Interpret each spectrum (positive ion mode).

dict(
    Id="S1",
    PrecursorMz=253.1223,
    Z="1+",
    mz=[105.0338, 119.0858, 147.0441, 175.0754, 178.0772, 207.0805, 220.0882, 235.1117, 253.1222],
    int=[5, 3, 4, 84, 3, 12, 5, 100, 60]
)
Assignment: Fragment formulas: 235.1117 C17H15O+, 175.0754 C11H11O2+. Likely formula C17H16O2 ([M+H]+, ion C17H17O2+). (p = 0.99). Observed at 579 s.

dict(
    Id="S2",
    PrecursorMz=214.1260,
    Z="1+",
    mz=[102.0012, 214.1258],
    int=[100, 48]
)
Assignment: Best structure, with high confidence: Octhilinone, CCCCCCCCn1sccc1=O (C11H19NOS, [M+H]+). (p = 0.93). Observed at 561 s.
Structure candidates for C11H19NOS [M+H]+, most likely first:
Octhilinone, CCCCCCCCn1sccc1=O: 0.93
2-octoxy-1,3-thiazole, CCCCCCCCOc1nccs1: 0.03
other: 0.04

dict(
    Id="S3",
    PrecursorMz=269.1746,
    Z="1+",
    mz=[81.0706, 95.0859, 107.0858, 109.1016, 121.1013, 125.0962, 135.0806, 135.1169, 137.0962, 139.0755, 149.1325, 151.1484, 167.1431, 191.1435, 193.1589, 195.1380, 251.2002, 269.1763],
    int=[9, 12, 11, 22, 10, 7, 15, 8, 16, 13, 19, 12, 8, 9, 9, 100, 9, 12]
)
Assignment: Fragment formulas: 195.1380 C12H19O2+, 149.1325 C11H17+, 139.0755 C8H11O2+, 137.0962 C9H13O+, 135.0806 C9H11O+, 109.1016 C8H13+. The ion is C15H25O4+. (p = 1.00). Observed at 581 s.

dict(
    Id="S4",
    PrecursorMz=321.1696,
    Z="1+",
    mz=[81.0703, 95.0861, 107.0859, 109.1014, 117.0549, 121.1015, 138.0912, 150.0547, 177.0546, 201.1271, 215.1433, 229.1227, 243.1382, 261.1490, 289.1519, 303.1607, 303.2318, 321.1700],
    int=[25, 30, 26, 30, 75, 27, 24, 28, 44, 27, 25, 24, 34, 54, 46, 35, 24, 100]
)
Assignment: Assigned ions: 261.1490 C16H21O3+, 117.0549 C5H9O3+. The ion is C18H25O5+. (p = 0.97). Observed at 607 s.

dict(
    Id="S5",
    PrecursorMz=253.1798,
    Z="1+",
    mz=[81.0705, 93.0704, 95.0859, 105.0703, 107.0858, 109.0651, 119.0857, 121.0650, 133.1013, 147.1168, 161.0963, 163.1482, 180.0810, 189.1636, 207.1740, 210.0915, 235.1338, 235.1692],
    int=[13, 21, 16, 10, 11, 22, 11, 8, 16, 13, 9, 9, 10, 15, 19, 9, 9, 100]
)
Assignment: Peaks explained: 235.1692 C15H23O2+, 109.0651 C7H9O+, 93.0704 C7H9+. Likely formula C15H24O3 ([M+H]+, ion C15H25O3+). (p = 0.93). Observed at 529 s.
Structure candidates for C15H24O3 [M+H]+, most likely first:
9-(3,5-dimethylfuran-2-yl)-nonanoic acid, Cc1cc(C)c(CCCCCCCCC(=O)O)o1: 0.08
3-Methyl-5-propyl-2-furanheptanoic acid, CCCc1cc(C)c(CCCCCCC(=O)O)o1: 0.04
other: 0.88

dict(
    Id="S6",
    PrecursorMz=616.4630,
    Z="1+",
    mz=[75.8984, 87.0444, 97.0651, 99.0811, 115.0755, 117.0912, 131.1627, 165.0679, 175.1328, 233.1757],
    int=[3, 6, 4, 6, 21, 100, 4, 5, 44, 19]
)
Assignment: Fragments: 175.1328 C9H19O3+, 117.0912 C6H13O2+. PPG (10), CC(O)COC(C)COC(C)COC(C)COC(C)COC(C)COC(C)COC(C)COC(C)COC(C)CO or a close isomer (C30H62O11, [M+NH4]+). (p = 0.94). Observed at 548 s.
Structure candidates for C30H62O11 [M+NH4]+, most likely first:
PPG (10), CC(O)COC(C)COC(C)COC(C)COC(C)COC(C)COC(C)COC(C)COC(C)COC(C)CO: 0.47
CC(O)COC(C)COC(C)COC(C)COC(C)COCC(C)OCC(C)OCC(C)OCC(C)OCC(C)O: 0.10
other: 0.43

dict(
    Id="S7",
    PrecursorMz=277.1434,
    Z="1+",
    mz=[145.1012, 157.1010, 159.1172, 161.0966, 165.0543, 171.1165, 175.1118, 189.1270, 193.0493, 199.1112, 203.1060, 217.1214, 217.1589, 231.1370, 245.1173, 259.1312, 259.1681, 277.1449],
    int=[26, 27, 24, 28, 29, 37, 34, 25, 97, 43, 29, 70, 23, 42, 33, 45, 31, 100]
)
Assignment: Assigned ions: 245.1173 C15H17O3+, 193.0493 C10H9O4+, 175.1118 C12H15O+, 171.1165 C13H15+. The ion is C16H21O4+. (p = 1.00). Observed at 594 s.

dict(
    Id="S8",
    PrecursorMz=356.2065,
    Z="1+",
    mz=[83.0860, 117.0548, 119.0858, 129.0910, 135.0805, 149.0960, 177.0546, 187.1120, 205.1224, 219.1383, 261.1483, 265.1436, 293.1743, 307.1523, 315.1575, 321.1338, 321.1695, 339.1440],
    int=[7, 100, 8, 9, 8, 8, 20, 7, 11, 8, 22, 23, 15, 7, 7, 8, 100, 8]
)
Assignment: Fragments: 321.1695 C18H25O5+, 117.0548 C5H9O3+. The ion is C18H30NO6+. (p = 0.94). Observed at 595 s.

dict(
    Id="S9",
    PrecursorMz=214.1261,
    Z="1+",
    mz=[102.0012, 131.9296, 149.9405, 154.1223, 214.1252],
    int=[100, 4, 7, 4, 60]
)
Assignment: Best structure, with high confidence: Octhilinone, CCCCCCCCn1sccc1=O (C11H19NOS, [M+H]+). (p = 0.92). Observed at 556 s.
Structure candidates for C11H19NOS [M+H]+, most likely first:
Octhilinone, CCCCCCCCn1sccc1=O: 0.92
2-octoxy-1,3-thiazole, CCCCCCCCOc1nccs1: 0.03
other: 0.05

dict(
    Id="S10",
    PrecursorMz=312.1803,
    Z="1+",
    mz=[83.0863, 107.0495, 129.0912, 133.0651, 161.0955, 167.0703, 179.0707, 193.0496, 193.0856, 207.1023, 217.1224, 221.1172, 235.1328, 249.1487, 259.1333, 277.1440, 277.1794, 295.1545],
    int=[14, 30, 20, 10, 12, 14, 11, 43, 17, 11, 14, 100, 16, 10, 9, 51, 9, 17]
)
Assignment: Assigned ions: 277.1440 C16H21O4+, 221.1172 C13H17O3+, 107.0495 C7H7O+. The ion is C16H26NO5+. (p = 0.97). Observed at 599 s.

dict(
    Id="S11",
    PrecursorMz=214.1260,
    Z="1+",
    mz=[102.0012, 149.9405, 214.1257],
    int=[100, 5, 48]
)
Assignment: Best structure, with high confidence: Octhilinone, CCCCCCCCn1sccc1=O (C11H19NOS, [M+H]+). (p = 0.93). Observed at 572 s.
Structure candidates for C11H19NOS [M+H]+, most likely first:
Octhilinone, CCCCCCCCn1sccc1=O: 0.93
2-octoxy-1,3-thiazole, CCCCCCCCOc1nccs1: 0.03
other: 0.04

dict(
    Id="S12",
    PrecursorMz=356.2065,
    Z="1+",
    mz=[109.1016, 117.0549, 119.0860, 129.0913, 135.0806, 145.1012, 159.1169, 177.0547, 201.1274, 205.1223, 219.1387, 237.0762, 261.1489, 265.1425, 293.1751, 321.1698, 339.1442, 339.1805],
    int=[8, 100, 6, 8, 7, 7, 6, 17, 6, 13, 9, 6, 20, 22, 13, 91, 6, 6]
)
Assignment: Fragments: 321.1698 C18H25O5+, 261.1489 C16H21O3+, 117.0549 C5H9O3+. The ion is C18H30NO6+. (p = 0.94). Observed at 607 s.

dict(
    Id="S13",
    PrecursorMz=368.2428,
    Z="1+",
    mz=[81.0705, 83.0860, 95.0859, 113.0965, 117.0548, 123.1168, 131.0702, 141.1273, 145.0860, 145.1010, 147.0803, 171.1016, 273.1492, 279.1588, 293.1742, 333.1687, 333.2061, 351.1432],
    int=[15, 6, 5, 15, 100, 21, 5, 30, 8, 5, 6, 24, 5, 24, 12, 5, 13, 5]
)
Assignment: Peaks explained: 141.1273 C9H17O+, 117.0548 C5H9O3+. Likely formula C20H30O5 ([M+NH4]+, ion C20H34NO5+). (p = 0.94). Observed at 605 s.

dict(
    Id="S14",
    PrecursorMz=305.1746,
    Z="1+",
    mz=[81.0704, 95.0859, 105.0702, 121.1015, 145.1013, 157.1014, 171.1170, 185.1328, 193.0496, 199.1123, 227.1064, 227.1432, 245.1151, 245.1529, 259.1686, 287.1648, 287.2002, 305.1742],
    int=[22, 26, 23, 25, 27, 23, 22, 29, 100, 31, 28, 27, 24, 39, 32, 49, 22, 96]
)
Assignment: Assigned ions: 287.1648 C18H23O3+, 227.1432 C16H19O+, 227.1064 C15H15O2+, 199.1123 C14H15O+, 193.0496 C10H9O4+, 185.1328 C14H17+. The ion is C18H25O4+. (p = 1.00). Observed at 593 s.

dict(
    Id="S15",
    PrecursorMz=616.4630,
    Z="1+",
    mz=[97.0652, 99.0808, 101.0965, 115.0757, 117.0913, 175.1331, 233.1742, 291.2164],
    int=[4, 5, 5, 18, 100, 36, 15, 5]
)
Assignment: Main product ions: 291.2164 C15H31O5+, 175.1331 C9H19O3+, 117.0913 C6H13O2+, 115.0757 C6H11O2+, 101.0965 C6H13O+, 99.0808 C6H11O+. PPG (10), CC(O)COC(C)COC(C)COC(C)COC(C)COC(C)COC(C)COC(C)COC(C)COC(C)CO or a close isomer (C30H62O11, [M+NH4]+). (p = 0.95). Observed at 542 s.
Structure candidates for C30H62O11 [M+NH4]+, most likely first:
PPG (10), CC(O)COC(C)COC(C)COC(C)COC(C)COC(C)COC(C)COC(C)COC(C)COC(C)CO: 0.48
CC(O)COC(C)COC(C)COC(C)COC(C)COCC(C)OCC(C)OCC(C)OCC(C)OCC(C)O: 0.10
other: 0.42

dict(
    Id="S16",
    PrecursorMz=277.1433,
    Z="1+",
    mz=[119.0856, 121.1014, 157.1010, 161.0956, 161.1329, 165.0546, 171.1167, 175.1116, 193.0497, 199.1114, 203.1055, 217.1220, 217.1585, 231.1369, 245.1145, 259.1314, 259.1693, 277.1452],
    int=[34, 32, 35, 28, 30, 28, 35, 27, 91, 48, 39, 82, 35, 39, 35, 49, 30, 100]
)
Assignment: Fragments: 217.1220 C14H17O2+, 199.1114 C14H15O+, 193.0497 C10H9O4+. The ion is C16H21O4+. (p = 1.00). Observed at 602 s.

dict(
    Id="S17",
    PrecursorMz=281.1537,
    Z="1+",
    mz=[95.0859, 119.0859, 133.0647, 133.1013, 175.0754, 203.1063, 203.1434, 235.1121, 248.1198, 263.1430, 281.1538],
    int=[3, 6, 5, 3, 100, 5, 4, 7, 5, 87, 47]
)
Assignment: Fragment formulas: 263.1430 C19H19O+, 235.1121 C17H15O+, 203.1063 C13H15O2+, 175.0754 C11H11O2+, 133.0647 C9H9O+, 119.0859 C9H11+. Likely formula C19H20O2 ([M+H]+, ion C19H21O2+). (p = 0.81). Observed at 612 s.

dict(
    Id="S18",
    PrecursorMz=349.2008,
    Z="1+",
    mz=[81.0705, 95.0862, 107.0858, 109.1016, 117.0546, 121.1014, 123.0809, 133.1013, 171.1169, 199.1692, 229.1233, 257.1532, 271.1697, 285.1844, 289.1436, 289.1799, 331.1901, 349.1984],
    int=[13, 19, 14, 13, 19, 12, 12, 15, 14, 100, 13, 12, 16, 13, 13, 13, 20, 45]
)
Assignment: Fragments: 331.1901 C20H27O4+, 199.1692 C12H23O2+, 117.0546 C5H9O3+. The ion is C20H29O5+. (p = 1.00). Observed at 597 s.

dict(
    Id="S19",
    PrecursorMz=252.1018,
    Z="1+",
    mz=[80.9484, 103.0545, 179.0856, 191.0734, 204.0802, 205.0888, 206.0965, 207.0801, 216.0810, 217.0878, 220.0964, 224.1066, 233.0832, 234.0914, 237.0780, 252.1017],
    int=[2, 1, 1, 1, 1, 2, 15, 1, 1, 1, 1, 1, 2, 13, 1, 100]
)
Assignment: Likely formula C16H13NO2 ([M+H]+, ion C16H14NO2+). (p = 0.97). Observed at 562 s.

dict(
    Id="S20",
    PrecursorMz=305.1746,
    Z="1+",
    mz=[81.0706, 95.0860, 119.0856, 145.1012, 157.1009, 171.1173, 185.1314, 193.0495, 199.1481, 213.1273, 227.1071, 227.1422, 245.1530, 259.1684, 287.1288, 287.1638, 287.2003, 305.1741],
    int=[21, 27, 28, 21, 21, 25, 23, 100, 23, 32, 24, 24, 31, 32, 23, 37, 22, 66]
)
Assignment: Assigned ions: 227.1071 C15H15O2+, 213.1273 C15H17O+, 193.0495 C10H9O4+, 171.1173 C13H15+, 119.0856 C9H11+, 95.0860 C7H11+. The ion is C18H25O4+. (p = 0.98). Observed at 613 s.

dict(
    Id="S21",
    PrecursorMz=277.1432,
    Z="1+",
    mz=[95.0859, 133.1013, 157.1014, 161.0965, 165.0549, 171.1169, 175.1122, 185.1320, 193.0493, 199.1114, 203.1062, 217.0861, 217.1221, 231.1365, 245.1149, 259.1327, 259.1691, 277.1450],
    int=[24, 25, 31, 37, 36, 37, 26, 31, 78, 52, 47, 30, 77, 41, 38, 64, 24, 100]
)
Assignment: Peaks explained: 259.1327 C16H19O3+, 217.1221 C14H17O2+, 203.1062 C13H15O2+, 199.1114 C14H15O+, 193.0493 C10H9O4+, 161.0965 C11H13O+. The ion is C16H21O4+. (p = 1.00). Observed at 576 s.

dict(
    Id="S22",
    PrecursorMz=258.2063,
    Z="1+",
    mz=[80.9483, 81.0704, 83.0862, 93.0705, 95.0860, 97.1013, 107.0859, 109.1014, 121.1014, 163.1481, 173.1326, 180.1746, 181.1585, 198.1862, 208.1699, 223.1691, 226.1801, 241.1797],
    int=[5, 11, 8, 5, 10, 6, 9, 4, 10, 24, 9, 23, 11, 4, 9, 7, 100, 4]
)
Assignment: Assigned ions: 226.1801 C13H24NO2+, 180.1746 C12H22N+, 163.1481 C12H19+. The ion is C14H28NO3+. Likely class: Fatty Acyls. (p = 1.00). Observed at 538 s.

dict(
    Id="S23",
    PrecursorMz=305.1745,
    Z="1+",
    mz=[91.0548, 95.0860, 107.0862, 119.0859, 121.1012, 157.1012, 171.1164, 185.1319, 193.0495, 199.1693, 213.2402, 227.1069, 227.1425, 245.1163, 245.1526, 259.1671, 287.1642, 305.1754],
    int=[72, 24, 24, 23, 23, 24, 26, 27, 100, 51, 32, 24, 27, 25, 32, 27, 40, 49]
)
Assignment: Fragment formulas: 287.1642 C18H23O3+, 193.0495 C10H9O4+, 171.1164 C13H15+, 91.0548 C7H7+. The ion is C18H25O4+. (p = 0.98). Observed at 607 s.
Structure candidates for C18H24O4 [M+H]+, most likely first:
Platensic Acid Methyl Ester, COC(=O)CCC1(C)C(=O)C=CC23CC4CC(OC4(C)C2)C31: 0.10
other: 0.90

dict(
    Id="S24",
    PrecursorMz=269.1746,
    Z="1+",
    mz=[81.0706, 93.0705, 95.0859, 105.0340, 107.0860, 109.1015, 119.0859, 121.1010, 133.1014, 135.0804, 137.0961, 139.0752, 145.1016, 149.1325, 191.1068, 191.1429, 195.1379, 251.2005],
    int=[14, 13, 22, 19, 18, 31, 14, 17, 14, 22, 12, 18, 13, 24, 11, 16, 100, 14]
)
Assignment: Peaks explained: 195.1379 C12H19O2+, 149.1325 C11H17+, 109.1015 C8H13+, 95.0859 C7H11+. The ion is C15H25O4+. (p = 0.99). Observed at 593 s.

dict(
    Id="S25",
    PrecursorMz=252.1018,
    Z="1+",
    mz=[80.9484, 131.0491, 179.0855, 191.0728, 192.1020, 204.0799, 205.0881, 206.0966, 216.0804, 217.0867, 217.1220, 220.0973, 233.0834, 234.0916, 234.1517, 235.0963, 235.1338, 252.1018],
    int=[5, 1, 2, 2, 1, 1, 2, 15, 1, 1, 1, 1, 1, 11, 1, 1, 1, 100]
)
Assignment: Likely formula C16H13NO2 ([M+H]+, ion C16H14NO2+). (p = 0.96). Observed at 556 s.

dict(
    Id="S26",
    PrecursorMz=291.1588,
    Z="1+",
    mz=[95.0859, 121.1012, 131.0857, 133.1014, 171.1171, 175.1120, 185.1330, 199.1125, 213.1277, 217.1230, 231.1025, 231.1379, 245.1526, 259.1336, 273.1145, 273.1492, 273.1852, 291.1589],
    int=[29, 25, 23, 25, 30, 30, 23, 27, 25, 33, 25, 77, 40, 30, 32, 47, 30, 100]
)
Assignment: Fragments: 273.1492 C17H21O3+, 231.1379 C15H19O2+, 217.1230 C14H17O2+. The ion is C17H23O4+. (p = 1.00). Observed at 586 s.

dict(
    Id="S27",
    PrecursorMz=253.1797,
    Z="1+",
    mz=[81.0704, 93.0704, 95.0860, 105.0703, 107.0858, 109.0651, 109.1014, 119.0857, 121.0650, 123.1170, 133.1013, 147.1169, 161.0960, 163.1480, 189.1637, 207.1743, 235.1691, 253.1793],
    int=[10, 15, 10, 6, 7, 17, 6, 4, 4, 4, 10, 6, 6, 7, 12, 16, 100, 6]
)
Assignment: Fragments: 235.1691 C15H23O2+, 109.0651 C7H9O+. The ion is C15H25O3+. (p = 1.00). Observed at 516 s.

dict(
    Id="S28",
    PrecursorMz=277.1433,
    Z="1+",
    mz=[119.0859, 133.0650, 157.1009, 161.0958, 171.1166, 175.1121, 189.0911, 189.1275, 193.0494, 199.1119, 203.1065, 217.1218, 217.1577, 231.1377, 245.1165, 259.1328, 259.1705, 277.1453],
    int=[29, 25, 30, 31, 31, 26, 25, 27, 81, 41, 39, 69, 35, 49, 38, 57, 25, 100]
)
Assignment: Fragment formulas: 259.1328 C16H19O3+, 231.1377 C15H19O2+, 193.0494 C10H9O4+. The ion is C16H21O4+. (p = 1.00). Observed at 583 s.

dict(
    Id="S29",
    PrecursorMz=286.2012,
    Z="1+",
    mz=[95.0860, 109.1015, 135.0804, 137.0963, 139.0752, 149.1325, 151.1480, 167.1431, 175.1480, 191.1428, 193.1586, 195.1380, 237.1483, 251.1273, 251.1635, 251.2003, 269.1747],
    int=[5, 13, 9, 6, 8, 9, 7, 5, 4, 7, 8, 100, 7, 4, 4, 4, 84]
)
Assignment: Peaks explained: 269.1747 C15H25O4+, 195.1380 C12H19O2+. The ion is C15H28NO4+. (p = 1.00). Observed at 582 s.

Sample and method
Source given for the study: environmental samples
Mass spectrometer: Q Exactive
Preparation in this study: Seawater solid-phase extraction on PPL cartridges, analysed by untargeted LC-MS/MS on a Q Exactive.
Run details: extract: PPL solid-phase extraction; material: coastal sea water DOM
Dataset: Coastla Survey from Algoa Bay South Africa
